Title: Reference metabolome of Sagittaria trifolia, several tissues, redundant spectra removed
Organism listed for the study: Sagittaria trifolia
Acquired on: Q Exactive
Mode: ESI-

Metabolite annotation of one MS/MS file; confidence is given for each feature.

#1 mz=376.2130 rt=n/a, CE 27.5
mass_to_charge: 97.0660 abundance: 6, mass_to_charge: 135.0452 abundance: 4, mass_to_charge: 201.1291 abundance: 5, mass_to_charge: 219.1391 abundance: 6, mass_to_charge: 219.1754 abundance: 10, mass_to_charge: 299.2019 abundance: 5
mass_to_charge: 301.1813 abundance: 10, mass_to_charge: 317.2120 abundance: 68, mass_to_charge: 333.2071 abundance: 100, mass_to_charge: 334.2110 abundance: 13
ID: Best ion formula, uncertain: C21H30NO5-. Confidence 0.54.
Peak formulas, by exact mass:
333.2071 C20H29O4-
317.2120 C20H29O3-
301.1813 C19H25O3-
299.2019 C20H27O2-
219.1754 C15H23O-
219.1391 C14H19O2-
201.1291 C14H17O-
97.0660 C6H9O-

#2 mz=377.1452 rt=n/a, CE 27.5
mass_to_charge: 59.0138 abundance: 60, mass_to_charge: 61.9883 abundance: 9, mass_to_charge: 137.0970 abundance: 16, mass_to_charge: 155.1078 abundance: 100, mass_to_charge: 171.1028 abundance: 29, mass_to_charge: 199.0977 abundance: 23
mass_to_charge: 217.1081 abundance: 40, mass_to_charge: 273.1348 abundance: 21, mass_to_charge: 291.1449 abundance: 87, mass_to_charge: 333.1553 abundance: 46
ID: The ion is C16H25O10-. Confidence 1.00.
Peak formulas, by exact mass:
333.1553 C15H25O8-
291.1449 C13H23O7-
273.1348 C13H21O6-
217.1081 C10H17O5-
199.0977 C10H15O4-
171.1028 C9H15O3-
155.1078 C9H15O2-
137.0970 C9H13O-
59.0138 C2H3O2-

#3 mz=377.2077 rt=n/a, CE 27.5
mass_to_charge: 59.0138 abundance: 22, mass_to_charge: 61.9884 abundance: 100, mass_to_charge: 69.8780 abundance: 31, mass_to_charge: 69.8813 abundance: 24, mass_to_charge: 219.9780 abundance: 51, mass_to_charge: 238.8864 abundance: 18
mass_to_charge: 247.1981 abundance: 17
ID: Not annotated.

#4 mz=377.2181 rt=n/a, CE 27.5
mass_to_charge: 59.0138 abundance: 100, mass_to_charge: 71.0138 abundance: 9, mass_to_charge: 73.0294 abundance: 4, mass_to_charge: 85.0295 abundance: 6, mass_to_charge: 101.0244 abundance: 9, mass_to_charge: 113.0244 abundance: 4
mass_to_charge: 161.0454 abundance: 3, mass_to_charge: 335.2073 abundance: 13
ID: The ion is C18H33O8-. Confidence 1.00.
Peak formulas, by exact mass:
335.2073 C16H31O7-
101.0244 C4H5O3-
85.0295 C4H5O2-
71.0138 C3H3O2-
59.0138 C2H3O2-

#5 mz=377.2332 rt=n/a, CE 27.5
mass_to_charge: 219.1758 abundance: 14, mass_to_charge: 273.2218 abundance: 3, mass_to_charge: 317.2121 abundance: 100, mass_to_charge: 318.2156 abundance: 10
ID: The ion is C22H33O5-. Confidence 1.00.
Peak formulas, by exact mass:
317.2121 C20H29O3-
219.1758 C15H23O-

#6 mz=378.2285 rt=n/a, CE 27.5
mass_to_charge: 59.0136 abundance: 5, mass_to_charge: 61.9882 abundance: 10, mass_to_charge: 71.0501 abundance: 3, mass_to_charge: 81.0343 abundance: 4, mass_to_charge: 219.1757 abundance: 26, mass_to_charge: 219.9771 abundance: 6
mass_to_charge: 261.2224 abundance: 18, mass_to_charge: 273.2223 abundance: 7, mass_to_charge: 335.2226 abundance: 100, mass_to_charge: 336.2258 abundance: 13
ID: The ion is C21H32NO5-. Confidence 0.92.
Peak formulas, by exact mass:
335.2226 C20H31O4-
273.2223 C19H29O-
261.2224 C18H29O-
219.1757 C15H23O-
81.0343 C5H5O-
59.0136 C2H3O2-

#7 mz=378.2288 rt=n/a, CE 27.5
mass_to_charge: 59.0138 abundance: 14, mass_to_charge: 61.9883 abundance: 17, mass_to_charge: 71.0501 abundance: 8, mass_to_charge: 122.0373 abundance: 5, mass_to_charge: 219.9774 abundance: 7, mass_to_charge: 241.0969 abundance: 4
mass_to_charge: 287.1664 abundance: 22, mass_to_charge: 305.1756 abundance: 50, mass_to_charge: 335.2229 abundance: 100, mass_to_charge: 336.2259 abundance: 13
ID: Best ion formula, uncertain: C21H32NO5-. Confidence 0.89.
Peak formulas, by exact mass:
335.2229 C20H31O4-
305.1756 C18H25O4-
287.1664 C18H23O3-
71.0501 C4H7O-
59.0138 C2H3O2-

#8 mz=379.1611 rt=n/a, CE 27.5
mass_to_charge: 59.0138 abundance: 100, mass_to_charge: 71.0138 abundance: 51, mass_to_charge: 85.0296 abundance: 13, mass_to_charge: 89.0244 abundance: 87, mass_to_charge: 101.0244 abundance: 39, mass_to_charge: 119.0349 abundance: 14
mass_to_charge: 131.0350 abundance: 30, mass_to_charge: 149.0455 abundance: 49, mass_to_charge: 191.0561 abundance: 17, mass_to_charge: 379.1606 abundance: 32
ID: The ion is C16H27O10-. Confidence 1.00.
Peak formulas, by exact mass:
379.1606 C16H27O10- (precursor)
191.0561 C7H11O6-
149.0455 C5H9O5-
131.0350 C5H7O4-
119.0349 C4H7O4-
101.0244 C4H5O3-
89.0244 C3H5O3-
85.0296 C4H5O2-
71.0138 C3H3O2-
59.0138 C2H3O2-

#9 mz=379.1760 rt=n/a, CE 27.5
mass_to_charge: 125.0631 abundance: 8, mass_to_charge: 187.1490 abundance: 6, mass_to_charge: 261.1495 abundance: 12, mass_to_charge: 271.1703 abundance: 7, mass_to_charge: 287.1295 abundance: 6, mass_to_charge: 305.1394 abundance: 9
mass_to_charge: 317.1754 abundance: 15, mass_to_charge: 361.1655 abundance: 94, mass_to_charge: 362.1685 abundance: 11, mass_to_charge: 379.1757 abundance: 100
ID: The ion is C20H27O7-. Confidence 1.00.
Peak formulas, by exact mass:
379.1757 C20H27O7- (precursor)
361.1655 C20H25O6-
317.1754 C19H25O4-
305.1394 C17H21O5-
287.1295 C17H19O4-
271.1703 C18H23O2-
261.1495 C16H21O3-
187.1490 C14H19-

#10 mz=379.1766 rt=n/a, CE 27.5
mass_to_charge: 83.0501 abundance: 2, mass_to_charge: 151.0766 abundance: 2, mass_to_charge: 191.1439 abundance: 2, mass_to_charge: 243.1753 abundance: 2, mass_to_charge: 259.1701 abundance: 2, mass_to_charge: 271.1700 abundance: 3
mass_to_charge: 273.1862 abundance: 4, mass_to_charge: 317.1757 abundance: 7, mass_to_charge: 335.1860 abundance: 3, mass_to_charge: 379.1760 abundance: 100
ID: The ion is C20H27O7-. Confidence 1.00.
Peak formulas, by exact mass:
379.1760 C20H27O7- (precursor)
335.1860 C19H27O5-
317.1757 C19H25O4-
273.1862 C18H25O2-
271.1700 C18H23O2-
259.1701 C17H23O2-
243.1753 C17H23O-
191.1439 C13H19O-
151.0766 C9H11O2-
83.0501 C5H7O-

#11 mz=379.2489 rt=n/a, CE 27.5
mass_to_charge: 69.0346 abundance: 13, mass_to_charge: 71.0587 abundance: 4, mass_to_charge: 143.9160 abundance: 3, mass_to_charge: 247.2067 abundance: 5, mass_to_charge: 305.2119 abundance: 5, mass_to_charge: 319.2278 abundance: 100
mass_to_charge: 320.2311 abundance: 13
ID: The ion is C22H35O5-. Confidence 0.99.
Peak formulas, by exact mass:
319.2278 C20H31O3-
305.2119 C19H29O3-
247.2067 C17H27O-
69.0346 C4H5O-

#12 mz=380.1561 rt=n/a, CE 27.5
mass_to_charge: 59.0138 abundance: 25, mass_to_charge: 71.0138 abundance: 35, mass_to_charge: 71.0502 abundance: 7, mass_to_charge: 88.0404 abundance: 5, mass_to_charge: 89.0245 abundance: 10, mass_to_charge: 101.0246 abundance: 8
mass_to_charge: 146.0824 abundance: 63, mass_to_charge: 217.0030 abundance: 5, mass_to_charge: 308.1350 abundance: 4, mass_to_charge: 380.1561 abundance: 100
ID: The ion is C15H26NO10-. Confidence 1.00.
Peak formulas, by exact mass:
380.1561 C15H26NO10- (precursor)
308.1350 C12H22NO8-
146.0824 C6H12NO3-
101.0246 C4H5O3-
89.0245 C3H5O3-
88.0404 C3H6NO2-
71.0502 C4H7O-
71.0138 C3H3O2-
59.0138 C2H3O2-

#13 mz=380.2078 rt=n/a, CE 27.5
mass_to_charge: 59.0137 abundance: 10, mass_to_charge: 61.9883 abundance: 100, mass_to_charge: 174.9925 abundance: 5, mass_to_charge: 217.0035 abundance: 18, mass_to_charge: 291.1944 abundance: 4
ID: The ion is C20H30NO6-. Confidence 0.99.
Peak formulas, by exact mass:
59.0137 C2H3O2-

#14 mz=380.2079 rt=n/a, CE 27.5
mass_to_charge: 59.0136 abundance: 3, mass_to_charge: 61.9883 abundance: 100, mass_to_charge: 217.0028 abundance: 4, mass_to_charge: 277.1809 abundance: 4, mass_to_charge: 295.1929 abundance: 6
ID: The ion is C20H30NO6-. Confidence 0.99.
Peak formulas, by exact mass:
277.1809 C17H25O3-

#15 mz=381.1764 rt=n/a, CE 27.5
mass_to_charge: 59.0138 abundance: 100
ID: The ion is C16H29O10-. Confidence 0.98.
Peak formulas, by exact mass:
59.0138 C2H3O2-

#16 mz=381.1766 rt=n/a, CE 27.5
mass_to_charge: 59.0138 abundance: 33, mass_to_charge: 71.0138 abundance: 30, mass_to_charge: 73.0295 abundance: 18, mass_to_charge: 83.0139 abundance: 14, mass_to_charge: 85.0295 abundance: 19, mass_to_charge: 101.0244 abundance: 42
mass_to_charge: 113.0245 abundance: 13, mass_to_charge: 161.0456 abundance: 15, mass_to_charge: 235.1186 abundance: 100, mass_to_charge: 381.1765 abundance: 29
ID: The ion is C16H29O10-. Confidence 1.00.
Peak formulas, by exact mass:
381.1765 C16H29O10- (precursor)
235.1186 C10H19O6-
161.0456 C6H9O5-
113.0245 C5H5O3-
101.0244 C4H5O3-
85.0295 C4H5O2-
83.0139 C4H3O2-
73.0295 C3H5O2-
71.0138 C3H3O2-
59.0138 C2H3O2-

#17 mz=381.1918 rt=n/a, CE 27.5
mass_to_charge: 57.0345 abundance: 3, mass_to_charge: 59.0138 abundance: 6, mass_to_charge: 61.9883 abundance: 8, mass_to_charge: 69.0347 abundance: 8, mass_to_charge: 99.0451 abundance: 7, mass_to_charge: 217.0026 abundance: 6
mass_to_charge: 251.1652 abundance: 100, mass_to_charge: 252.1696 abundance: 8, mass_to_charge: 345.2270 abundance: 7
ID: The ion is C20H29O7-. Confidence 0.94.
Peak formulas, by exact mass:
251.1652 C15H23O3-
99.0451 C5H7O2-
69.0347 C4H5O-
59.0138 C2H3O2-

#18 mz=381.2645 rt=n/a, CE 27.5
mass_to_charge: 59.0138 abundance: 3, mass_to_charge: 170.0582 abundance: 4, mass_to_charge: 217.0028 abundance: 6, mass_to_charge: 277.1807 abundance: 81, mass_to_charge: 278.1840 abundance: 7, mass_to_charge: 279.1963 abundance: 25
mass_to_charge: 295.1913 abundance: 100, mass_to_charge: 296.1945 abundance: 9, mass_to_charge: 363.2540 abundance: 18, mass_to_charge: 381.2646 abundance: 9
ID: Likely formula C22H38O5 ([M-H]-, ion C22H37O5-). Confidence 0.99.
Peak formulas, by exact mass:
381.2646 C22H37O5- (precursor)
363.2540 C22H35O4-
295.1913 C17H27O4-
279.1963 C17H27O3-
277.1807 C17H25O3-

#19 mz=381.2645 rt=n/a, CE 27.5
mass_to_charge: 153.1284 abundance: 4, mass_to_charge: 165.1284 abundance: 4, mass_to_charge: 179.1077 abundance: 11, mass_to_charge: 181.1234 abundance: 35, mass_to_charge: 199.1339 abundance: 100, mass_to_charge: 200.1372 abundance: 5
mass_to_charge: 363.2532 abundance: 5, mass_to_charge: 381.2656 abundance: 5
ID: The ion is C22H37O5-. Confidence 1.00.
Peak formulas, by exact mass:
381.2656 C22H37O5- (precursor)
199.1339 C11H19O3-
181.1234 C11H17O2-
179.1077 C11H15O2-
165.1284 C11H17O-

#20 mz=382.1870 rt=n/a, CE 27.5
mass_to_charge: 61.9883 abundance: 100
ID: The ion is C19H28NO7-. Confidence 0.92.

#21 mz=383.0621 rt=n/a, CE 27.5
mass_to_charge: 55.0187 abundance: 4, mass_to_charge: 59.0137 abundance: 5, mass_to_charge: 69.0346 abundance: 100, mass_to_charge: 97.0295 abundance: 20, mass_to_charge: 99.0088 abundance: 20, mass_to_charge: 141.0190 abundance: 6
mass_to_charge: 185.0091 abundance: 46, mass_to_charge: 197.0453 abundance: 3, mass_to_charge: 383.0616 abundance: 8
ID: Likely formula C16H16O11 ([M-H]-, ion C16H15O11-). Confidence 0.99.
Peak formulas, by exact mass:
383.0616 C16H15O11- (precursor)
185.0091 C7H5O6-
141.0190 C6H5O4-
99.0088 C4H3O3-
97.0295 C5H5O2-
69.0346 C4H5O-
59.0137 C2H3O2-

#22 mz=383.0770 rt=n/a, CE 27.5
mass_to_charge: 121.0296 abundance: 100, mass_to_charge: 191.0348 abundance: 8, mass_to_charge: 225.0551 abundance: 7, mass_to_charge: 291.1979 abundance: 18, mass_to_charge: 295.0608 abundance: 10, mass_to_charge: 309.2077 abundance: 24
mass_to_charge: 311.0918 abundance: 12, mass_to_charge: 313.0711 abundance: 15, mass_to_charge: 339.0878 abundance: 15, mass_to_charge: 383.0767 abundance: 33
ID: Likely formula C20H16O8 ([M-H]-, ion C20H15O8-). Confidence 0.92.
Peak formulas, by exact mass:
383.0767 C20H15O8- (precursor)
339.0878 C19H15O6-
295.0608 C17H11O5-
225.0551 C14H9O3-
191.0348 C10H7O4-
121.0296 C7H5O2-
Candidates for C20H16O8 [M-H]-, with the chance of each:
O=C1OCCOC(=O)c2ccc(cc2)C(=O)OCCOC(=O)c2ccc1cc2 34%
O=C1OCCOC(=O)c2ccccc2C(=O)OCCOC(=O)c2ccccc21 15%
O=C1OCCOC(=O)c2cccc(c2)C(=O)OCCOC(=O)c2cccc1c2 9%
other 42%

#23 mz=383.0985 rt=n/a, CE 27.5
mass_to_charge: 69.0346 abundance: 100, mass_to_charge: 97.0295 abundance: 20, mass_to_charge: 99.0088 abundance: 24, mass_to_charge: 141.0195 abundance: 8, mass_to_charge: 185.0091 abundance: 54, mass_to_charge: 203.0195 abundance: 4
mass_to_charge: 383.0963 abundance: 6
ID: Likely formula C17H20O10 ([M-H]-, ion C17H19O10-). Confidence 0.98.
Peak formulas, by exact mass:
383.0963 C17H19O10- (precursor)
185.0091 C7H5O6-
141.0195 C6H5O4-
99.0088 C4H3O3-
97.0295 C5H5O2-
69.0346 C4H5O-

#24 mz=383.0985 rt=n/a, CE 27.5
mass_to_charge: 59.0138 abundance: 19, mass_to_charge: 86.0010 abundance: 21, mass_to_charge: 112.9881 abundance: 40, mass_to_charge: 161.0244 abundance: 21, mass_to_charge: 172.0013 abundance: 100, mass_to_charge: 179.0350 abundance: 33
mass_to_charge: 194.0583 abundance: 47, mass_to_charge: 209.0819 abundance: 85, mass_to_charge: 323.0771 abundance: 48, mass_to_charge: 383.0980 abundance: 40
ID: The ion is C17H19O10-. Confidence 1.00.
Peak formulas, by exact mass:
383.0980 C17H19O10- (precursor)
323.0771 C15H15O8-
209.0819 C11H13O4-
194.0583 C10H10O4-•
179.0350 C9H7O4-
172.0013 C6H4O6-•
161.0244 C9H5O3-
112.9881 C4HO4-
59.0138 C2H3O2-

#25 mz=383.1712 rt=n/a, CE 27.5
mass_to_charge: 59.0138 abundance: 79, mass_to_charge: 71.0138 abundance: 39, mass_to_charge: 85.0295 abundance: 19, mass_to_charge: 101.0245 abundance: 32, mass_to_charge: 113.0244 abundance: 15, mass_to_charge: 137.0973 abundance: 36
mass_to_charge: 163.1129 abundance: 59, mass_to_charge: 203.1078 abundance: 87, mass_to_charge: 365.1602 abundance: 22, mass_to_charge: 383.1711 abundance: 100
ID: The ion is C19H27O8-. Confidence 1.00.
Peak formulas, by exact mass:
383.1711 C19H27O8- (precursor)
365.1602 C19H25O7-
203.1078 C13H15O2-
163.1129 C11H15O-
137.0973 C9H13O-
113.0244 C5H5O3-
101.0245 C4H5O3-
85.0295 C4H5O2-
71.0138 C3H3O2-
59.0138 C2H3O2-

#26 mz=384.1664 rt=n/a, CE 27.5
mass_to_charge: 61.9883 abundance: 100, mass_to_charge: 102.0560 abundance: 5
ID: Best ion formula, uncertain: C18H26NO8-. Confidence 0.71.
Peak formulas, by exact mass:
102.0560 C4H8NO2-

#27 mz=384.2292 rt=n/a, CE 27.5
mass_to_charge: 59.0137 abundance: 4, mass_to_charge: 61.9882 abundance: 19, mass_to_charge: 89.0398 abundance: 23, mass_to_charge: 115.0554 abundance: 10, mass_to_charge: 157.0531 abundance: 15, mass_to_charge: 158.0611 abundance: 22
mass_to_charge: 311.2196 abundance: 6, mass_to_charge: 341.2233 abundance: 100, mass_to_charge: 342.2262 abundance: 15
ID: Best ion formula, uncertain: C22H30N3O3-. Confidence 0.83.
Peak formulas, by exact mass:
341.2233 C21H29N2O2-
158.0611 C10H8NO-
157.0531 C10H7NO-•
115.0554 C9H7-
89.0398 C7H5-

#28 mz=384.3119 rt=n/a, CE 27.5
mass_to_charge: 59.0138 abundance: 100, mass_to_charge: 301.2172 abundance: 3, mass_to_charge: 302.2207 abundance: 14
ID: The ion is C22H42NO4-. Confidence 0.97.
Peak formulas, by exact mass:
59.0138 C2H3O2-

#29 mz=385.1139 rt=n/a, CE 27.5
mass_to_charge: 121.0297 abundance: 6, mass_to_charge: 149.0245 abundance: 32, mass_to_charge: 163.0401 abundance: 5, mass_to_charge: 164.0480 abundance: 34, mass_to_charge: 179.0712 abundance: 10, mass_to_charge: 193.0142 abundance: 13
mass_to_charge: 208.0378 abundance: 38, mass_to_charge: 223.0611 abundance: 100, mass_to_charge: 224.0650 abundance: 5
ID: Likely formula C17H22O10 ([M-H]-, ion C17H21O10-). Confidence 0.99.
Peak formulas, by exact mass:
223.0611 C11H11O5-
208.0378 C10H8O5-•
193.0142 C9H5O5-
179.0712 C10H11O3-
164.0480 C9H8O3-•
163.0401 C9H7O3-
149.0245 C8H5O3-
121.0297 C7H5O2-
Candidates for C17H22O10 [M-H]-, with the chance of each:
Sinapic acid O-glucoside, COc1cc(C=CC(=O)O)cc(OC)c1OC1OC(CO)C(O)C(O)C1O 49%
Sinapoylhexoside, COc1cc(C=CC(=O)OC2OC(CO)C(O)C(O)C2O)cc(OC)c1O 16%
other 35%

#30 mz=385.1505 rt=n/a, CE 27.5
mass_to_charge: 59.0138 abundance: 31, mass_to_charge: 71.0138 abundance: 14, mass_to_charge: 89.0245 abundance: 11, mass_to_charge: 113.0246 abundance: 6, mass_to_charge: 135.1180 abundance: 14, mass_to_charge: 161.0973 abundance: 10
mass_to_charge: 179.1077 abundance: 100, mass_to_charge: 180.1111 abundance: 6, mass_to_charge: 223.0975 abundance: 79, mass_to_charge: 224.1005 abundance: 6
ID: Likely formula C18H26O9 ([M-H]-, ion C18H25O9-). Confidence 0.98.
Peak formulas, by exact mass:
223.0975 C12H15O4-
179.1077 C11H15O2-
161.0973 C11H13O-
135.1180 C10H15-
113.0246 C5H5O3-
89.0245 C3H5O3-
71.0138 C3H3O2-
59.0138 C2H3O2-
